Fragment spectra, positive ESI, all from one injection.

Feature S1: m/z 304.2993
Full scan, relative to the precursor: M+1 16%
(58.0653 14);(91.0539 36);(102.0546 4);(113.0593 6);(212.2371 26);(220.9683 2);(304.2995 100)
Ion formula C21H38N+; adduct and structure open. It comes off at 174 s. CE 30.
Peak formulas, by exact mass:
304.2995 = C21H38N+ precursor
212.2371 = C14H30N+ (loss of C7H8)
91.0539 = C7H7+
58.0653 = C3H8N+

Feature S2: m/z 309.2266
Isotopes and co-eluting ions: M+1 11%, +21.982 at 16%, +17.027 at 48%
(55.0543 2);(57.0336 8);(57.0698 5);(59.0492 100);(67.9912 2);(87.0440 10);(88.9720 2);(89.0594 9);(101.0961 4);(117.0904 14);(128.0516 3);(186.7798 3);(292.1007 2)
C15H33O6+; most likely C15H32O6 as [M+H]+. No structure assigned. It comes off at 175 s. CE 30.
Ranked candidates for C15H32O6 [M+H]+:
PPG (5), CC(O)COC(C)COC(C)COC(C)COC(C)CO 0.28
CC(O)COCC(C)OC(C)COCC(C)OC(C)CO 0.08
CC(O)COC(C)COCC(C)OCC(C)OCC(C)O 0.04
OCCCOCCCOCCCOCCCOCCCO 0.03
other 0.57
Peak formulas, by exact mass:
117.0904 = C6H13O2+ (loss of C9H20O4)
89.0594 = C4H9O2+
87.0440 = C4H7O2+
59.0492 = C3H7O+
57.0698 = C4H9+
57.0336 = C3H5O+

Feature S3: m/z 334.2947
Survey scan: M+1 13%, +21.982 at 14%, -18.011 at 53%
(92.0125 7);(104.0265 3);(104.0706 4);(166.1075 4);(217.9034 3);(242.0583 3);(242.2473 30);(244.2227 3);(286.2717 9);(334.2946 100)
Ion formula C18H40NO4+; adduct and structure open. It comes off at 182 s. CE 30.
Ranked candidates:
CCCCCCCCCCCC[N+](CO)(CCO)CC(O)CO as [M]+ (in silico) 0.10
3-[2,3-dihydroxypropyl(dodecyl)amino]propane-1,2-diol, CCCCCCCCCCCCN(CC(O)CO)CC(O)CO as [M+H]+ 0.08
CCCCCCCCCCCC[N+](CO)(CO)CCOCCO as [M]+ (in silico) 0.03
other 0.79
Peak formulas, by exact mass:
334.2946 = C18H40NO4+ precursor
242.2473 = C15H32NO+ (loss of C3H8O3)
166.1075 = C6H16NO4+ (loss of C12H24)
104.0706 = C4H10NO2+

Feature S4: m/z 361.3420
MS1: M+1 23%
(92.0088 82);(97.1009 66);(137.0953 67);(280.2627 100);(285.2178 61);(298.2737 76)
Unassigned. It comes off at 184 s. CE 30.

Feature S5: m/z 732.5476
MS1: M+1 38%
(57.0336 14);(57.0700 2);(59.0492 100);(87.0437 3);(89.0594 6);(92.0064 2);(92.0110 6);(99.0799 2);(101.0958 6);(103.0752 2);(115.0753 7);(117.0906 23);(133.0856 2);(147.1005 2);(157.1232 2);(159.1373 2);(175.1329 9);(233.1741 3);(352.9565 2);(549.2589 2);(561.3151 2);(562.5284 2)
Best structure, with high confidence: PPG (12), CC(O)COC(C)COC(C)COC(C)COC(C)COC(C)COC(C)COC(C)COC(C)COC(C)COC(C)COC(C)CO (C36H74O13, [M+NH4]+). Class: Organooxygen compounds. It comes off at 187 s. CE 30.
Ranked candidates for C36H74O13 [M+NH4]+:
PPG (12), CC(O)COC(C)COC(C)COC(C)COC(C)COC(C)COC(C)COC(C)COC(C)COC(C)COC(C)COC(C)CO 0.92
other 0.08
Peak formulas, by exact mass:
175.1329 = C9H19O3+
117.0906 = C6H13O2+
115.0753 = C6H11O2+
101.0958 = C6H13O+
89.0594 = C4H9O2+ from *COC(C)CO
59.0492 = C3H7O+
57.0336 = C3H5O+

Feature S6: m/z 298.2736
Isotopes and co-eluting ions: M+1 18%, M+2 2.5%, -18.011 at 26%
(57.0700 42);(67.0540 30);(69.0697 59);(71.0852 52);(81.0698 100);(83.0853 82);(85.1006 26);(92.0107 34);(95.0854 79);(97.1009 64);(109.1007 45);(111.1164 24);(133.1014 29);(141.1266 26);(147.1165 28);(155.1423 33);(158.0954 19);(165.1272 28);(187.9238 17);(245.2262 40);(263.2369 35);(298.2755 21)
Ion formula C18H36NO2+; adduct and structure open. It comes off at 191 s. CE 30.
Peak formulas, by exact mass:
298.2755 = C18H36NO2+ precursor
263.2369 = C18H31O+ (loss of H2O + NH3)
245.2262 = C18H29+ (loss of 2 H2O + NH3)
155.1423 = C10H19O+ (loss of C8H17NO)
147.1165 = C11H15+ (loss of C7H21NO2)
141.1266 = C9H17O+ (loss of C9H19NO)
133.1014 = C10H13+ (loss of C8H23NO2)
111.1164 = C8H15+ (loss of C10H21NO2)
109.1007 = C8H13+ (loss of C10H23NO2)
97.1009 = C7H13+
95.0854 = C7H11+
85.1006 = C6H13+
83.0853 = C6H11+
81.0698 = C6H9+
71.0852 = C5H11+
69.0697 = C5H9+
67.0540 = C5H7+
57.0700 = C4H9+

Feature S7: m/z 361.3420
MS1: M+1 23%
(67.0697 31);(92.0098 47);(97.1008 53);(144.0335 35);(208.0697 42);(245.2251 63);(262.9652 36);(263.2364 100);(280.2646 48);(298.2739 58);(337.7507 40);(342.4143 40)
No annotation. It comes off at 191 s. CE 30.

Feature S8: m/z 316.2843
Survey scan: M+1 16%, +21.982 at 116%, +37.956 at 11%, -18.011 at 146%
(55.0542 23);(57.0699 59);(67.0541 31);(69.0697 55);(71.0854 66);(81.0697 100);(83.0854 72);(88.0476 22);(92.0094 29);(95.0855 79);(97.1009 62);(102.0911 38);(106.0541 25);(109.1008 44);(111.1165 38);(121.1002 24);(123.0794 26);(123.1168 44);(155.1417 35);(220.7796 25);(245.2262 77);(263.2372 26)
Ion formula C18H38NO3+; adduct and structure open. It comes off at 192 s. CE 30.
Peak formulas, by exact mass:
263.2372 = C18H31O+ (loss of 2 H2O + NH3)
245.2262 = C18H29+ (loss of H9NO3)
155.1417 = C10H19O+ (loss of C8H19NO2)
123.1168 = C9H15+ (loss of C9H23NO3)
123.0794 = C8H11O+ (loss of C10H27NO2)
121.1002 = C9H13+ (loss of C9H25NO3)
111.1165 = C8H15+
109.1008 = C8H13+
97.1009 = C7H13+
95.0855 = C7H11+
83.0854 = C6H11+
81.0697 = C6H9+
71.0854 = C5H11+
69.0697 = C5H9+
67.0541 = C5H7+
57.0699 = C4H9+
55.0542 = C4H7+

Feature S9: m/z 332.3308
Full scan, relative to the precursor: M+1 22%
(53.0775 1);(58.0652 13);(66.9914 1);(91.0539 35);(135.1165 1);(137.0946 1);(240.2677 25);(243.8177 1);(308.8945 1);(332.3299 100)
Ion formula C23H42N+; adduct and structure open. It comes off at 195 s. CE 30.
Peak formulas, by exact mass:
332.3299 = C23H42N+ precursor
240.2677 = C16H34N+ (loss of C7H8)
91.0539 = C7H7+
58.0652 = C3H8N+

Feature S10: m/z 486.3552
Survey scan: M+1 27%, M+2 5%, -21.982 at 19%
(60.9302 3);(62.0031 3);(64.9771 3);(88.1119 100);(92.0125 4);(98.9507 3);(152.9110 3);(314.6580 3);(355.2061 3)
Unknown. It comes off at 218 s. CE 30.

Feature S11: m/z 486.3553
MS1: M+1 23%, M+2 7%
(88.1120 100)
Unassigned. It comes off at 224 s. CE 30.

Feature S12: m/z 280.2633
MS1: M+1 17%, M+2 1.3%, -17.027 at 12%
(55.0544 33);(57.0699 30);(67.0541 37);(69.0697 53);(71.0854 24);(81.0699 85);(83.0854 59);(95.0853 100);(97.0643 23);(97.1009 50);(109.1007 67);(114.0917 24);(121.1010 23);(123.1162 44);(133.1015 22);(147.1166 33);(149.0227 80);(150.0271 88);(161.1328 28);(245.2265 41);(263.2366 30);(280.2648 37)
Ion formula C18H34NO+; adduct and structure open. It comes off at 229 s. CE 30.
Peak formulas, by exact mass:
280.2648 = C18H34NO+ precursor
263.2366 = C18H31O+ (loss of NH3)
245.2265 = C18H29+ (loss of H2O + NH3)
147.1166 = C11H15+ (loss of C7H19NO)
133.1015 = C10H13+ (loss of C8H21NO)
123.1162 = C9H15+ (loss of C9H19NO)
121.1010 = C9H13+ (loss of C9H21NO)
114.0917 = C6H12NO+ (loss of C12H22)
109.1007 = C8H13+ (loss of C10H21NO)
97.1009 = C7H13+ (loss of C11H21NO)
97.0643 = C6H9O+ (loss of C12H25N)
95.0853 = C7H11+ (loss of C11H23NO)
83.0854 = C6H11+ (loss of C12H23NO)
81.0699 = C6H9+ (loss of C12H25NO)
71.0854 = C5H11+
69.0697 = C5H9+
67.0541 = C5H7+
57.0699 = C4H9+
55.0544 = C4H7+

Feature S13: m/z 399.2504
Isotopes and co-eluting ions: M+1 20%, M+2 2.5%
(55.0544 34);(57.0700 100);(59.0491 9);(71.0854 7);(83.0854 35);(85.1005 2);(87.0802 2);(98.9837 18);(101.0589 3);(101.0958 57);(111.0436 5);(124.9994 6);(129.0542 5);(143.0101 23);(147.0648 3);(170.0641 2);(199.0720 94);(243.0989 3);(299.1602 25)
Best structure, with high confidence: Tri(butoxyethyl)phosphate, CCCCOCCOP(=O)(OCCOCCCC)OCCOCCCC (C18H39O7P, [M+H]+). It comes off at 230 s. CE 30.
Ranked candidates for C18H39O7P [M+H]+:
Tri(butoxyethyl)phosphate, CCCCOCCOP(=O)(OCCOCCCC)OCCOCCCC 0.97
other 0.03
Peak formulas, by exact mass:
299.1602 = C12H28O6P+ from *OP(=O)(OCCOCCCC)OCCOCCCC
199.0720 = C6H16O5P+
143.0101 = C2H8O5P+
129.0542 = C6H9O3+
124.9994 = C2H6O4P+
111.0436 = C6H7O2+
101.0958 = C6H13O+ from *CCOCCCC
98.9837 = H4O4P+
83.0854 = C6H11+
71.0854 = C5H11+
59.0491 = C3H7O+
57.0700 = C4H9+ from *CCCC
55.0544 = C4H7+

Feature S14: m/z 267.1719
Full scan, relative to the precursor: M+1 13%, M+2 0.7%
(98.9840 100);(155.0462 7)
Best structure, with high confidence: Tributyl phosphate, CCCCOP(=O)(OCCCC)OCCCC (C12H27O4P, [M+H]+). It comes off at 230 s. CE 30.
Ranked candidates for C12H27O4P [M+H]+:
Tributyl phosphate, CCCCOP(=O)(OCCCC)OCCCC 0.91
other 0.09
Peak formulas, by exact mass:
155.0462 = C4H12O4P+ (loss of C8H16)
98.9840 = H4O4P+ (loss of C12H24)

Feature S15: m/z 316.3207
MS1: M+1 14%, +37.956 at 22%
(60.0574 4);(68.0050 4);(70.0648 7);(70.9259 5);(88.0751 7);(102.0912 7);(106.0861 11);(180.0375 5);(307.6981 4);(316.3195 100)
Ion formula C19H42NO2+; adduct and structure open. It comes off at 237 s. CE 30.
Ranked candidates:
2-[2-hydroxyethyl(pentadecyl)amino]ethanol, CCCCCCCCCCCCCCCN(CCO)CCO as [M+H]+ 0.42
FA 19:0, CCCCCCCCCCCCCCCCCCC(=O)O as [M+NH4]+ 0.14
Methyl stearate, CCCCCCCCCCCCCCCCCC(=O)OC as [M+NH4]+ 0.13
other 0.31
Peak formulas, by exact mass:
316.3195 = C19H42NO2+ precursor
106.0861 = C4H12NO2+
102.0912 = C5H12NO+
88.0751 = C4H10NO+
70.0648 = C4H8N+

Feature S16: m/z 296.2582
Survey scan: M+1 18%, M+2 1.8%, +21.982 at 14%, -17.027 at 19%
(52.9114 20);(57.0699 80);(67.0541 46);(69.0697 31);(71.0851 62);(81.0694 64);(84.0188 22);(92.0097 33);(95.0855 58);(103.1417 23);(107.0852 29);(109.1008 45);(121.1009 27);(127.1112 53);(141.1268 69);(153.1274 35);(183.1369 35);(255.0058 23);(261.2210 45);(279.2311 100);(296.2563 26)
Ion formula C18H34NO2+; adduct and structure open. It comes off at 238 s. CE 30.
Peak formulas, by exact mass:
296.2563 = C18H34NO2+ precursor
279.2311 = C18H31O2+ (loss of NH3)
261.2210 = C18H29O+ (loss of H2O + NH3)
183.1369 = C11H19O2+ (loss of C7H15N)
153.1274 = C10H17O+ (loss of C8H17NO)
141.1268 = C9H17O+ (loss of C9H17NO)
127.1112 = C8H15O+ (loss of C10H19NO)
121.1009 = C9H13+ (loss of C9H21NO2)
109.1008 = C8H13+ (loss of C10H21NO2)
107.0852 = C8H11+ (loss of C10H23NO2)
95.0855 = C7H11+
81.0694 = C6H9+
71.0851 = C5H11+
69.0697 = C5H9+
67.0541 = C5H7+
57.0699 = C4H9+

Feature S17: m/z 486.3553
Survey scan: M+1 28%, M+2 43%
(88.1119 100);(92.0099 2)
Unassigned. It comes off at 244 s. CE 30.

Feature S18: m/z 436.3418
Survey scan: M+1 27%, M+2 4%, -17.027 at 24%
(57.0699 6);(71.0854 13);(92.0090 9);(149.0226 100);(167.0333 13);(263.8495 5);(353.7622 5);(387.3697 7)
Ion formula C26H46NO4+; adduct and structure open. May be an in-source fragment. It comes off at 246 s. CE 30.
Peak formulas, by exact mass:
167.0333 = C8H7O4+
149.0226 = C8H5O3+
71.0854 = C5H11+
57.0699 = C4H9+

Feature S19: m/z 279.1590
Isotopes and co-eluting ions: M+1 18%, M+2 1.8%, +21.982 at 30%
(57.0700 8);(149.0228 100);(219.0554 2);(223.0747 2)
Ion formula C16H23O4+; adduct and structure open. May be an in-source fragment. It comes off at 247 s. CE 30.
Peak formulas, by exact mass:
149.0228 = C8H5O3+ (loss of C8H18O)
57.0700 = C4H9+

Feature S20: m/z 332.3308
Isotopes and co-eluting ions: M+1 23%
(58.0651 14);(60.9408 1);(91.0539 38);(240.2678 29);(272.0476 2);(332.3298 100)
Ion formula C23H42N+; adduct and structure open. Class: Benzene and substituted derivatives. It comes off at 253 s. CE 30.
Peak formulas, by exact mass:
332.3298 = C23H42N+ precursor
240.2678 = C16H34N+ (loss of C7H8)
91.0539 = C7H7+
58.0651 = C3H8N+

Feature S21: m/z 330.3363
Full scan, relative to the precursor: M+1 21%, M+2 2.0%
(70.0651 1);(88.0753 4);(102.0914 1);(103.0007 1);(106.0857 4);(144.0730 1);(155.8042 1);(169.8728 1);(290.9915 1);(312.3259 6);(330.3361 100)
Ion formula C20H44NO2+; adduct and structure open. It comes off at 299 s. CE 30.
Peak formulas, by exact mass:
330.3361 = C20H44NO2+ precursor
312.3259 = C20H42NO+ (loss of H2O)

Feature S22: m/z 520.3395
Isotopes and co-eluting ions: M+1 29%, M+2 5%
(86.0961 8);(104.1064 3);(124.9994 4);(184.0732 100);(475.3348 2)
Fragments are those of a lysophosphatidylcholine. Mass fits LPC 18:2, C26H50NO7P, as [M+H]+. It comes off at 305 s. CE 30.
Peak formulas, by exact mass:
184.0732 = C5H15NO4P+
124.9994 = C2H6O4P+
86.0961 = C5H12N+

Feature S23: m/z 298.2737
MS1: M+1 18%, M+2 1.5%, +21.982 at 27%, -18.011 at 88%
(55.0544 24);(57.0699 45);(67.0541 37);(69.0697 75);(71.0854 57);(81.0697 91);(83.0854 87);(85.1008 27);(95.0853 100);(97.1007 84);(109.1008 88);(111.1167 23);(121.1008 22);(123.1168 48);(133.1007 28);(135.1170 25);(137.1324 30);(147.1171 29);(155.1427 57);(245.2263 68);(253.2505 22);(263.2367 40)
Ion formula C18H36NO2+; adduct and structure open. It comes off at 310 s. CE 30.
Peak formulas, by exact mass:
263.2367 = C18H31O+ (loss of H2O + NH3)
245.2263 = C18H29+ (loss of 2 H2O + NH3)
155.1427 = C10H19O+ (loss of C8H17NO)
147.1171 = C11H15+ (loss of C7H21NO2)
137.1324 = C10H17+ (loss of C8H19NO2)
135.1170 = C10H15+ (loss of C8H21NO2)
133.1007 = C10H13+ (loss of C8H23NO2)
123.1168 = C9H15+ (loss of C9H21NO2)
121.1008 = C9H13+ (loss of C9H23NO2)
111.1167 = C8H15+ (loss of C10H21NO2)
109.1008 = C8H13+ (loss of C10H23NO2)
97.1007 = C7H13+
95.0853 = C7H11+
85.1008 = C6H13+
83.0854 = C6H11+
81.0697 = C6H9+
71.0854 = C5H11+
69.0697 = C5H9+
67.0541 = C5H7+
57.0699 = C4H9+
55.0544 = C4H7+

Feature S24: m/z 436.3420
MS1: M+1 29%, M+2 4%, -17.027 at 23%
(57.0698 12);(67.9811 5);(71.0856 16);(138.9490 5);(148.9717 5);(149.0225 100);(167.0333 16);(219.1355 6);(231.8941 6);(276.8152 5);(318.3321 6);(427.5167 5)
C26H46NO4+; most likely C26H42O4 as [M+NH4]+. No structure assigned. It comes off at 349 s. CE 30.
Ranked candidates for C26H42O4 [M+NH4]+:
Dinonyl phthalate, CCCCCCCCCOC(=O)c1ccccc1C(=O)OCCCCCCCCC 0.11
Octyl decyl phthalate, CCCCCCCCCCOC(=O)c1ccccc1C(=O)OCCCCCCCC 0.05
1-O-heptyl 2-O-undecyl benzene-1,2-dicarboxylate, CCCCCCCCCCCOC(=O)c1ccccc1C(=O)OCCCCCCC 0.04
bis(2-ethylheptyl) benzene-1,2-dicarboxylate, CCCCCC(CC)COC(=O)c1ccccc1C(=O)OCC(CC)CCCCC 0.03
other 0.77
Peak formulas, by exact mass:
167.0333 = C8H7O4+
149.0225 = C8H5O3+
71.0856 = C5H11+
57.0698 = C4H9+

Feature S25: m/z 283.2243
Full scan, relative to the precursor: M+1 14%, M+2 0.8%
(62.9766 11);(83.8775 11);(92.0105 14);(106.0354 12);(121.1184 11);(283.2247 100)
No confident match or formula. It comes off at 363 s. CE 30.

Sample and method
Organism or sample type: Mus musculus
MS platform: Thermo Q Exactive Orbitrap
Sample: dose: 100 uM; time: 96 h; strain: 3T3-L1; genotype: wild type; treatment: branched-chain fatty acid mix (iso-FA 16:0, iso-FA 17:0, anteiso-FA 17:0); material: differentiated adipocytes (cultured cells)
Project: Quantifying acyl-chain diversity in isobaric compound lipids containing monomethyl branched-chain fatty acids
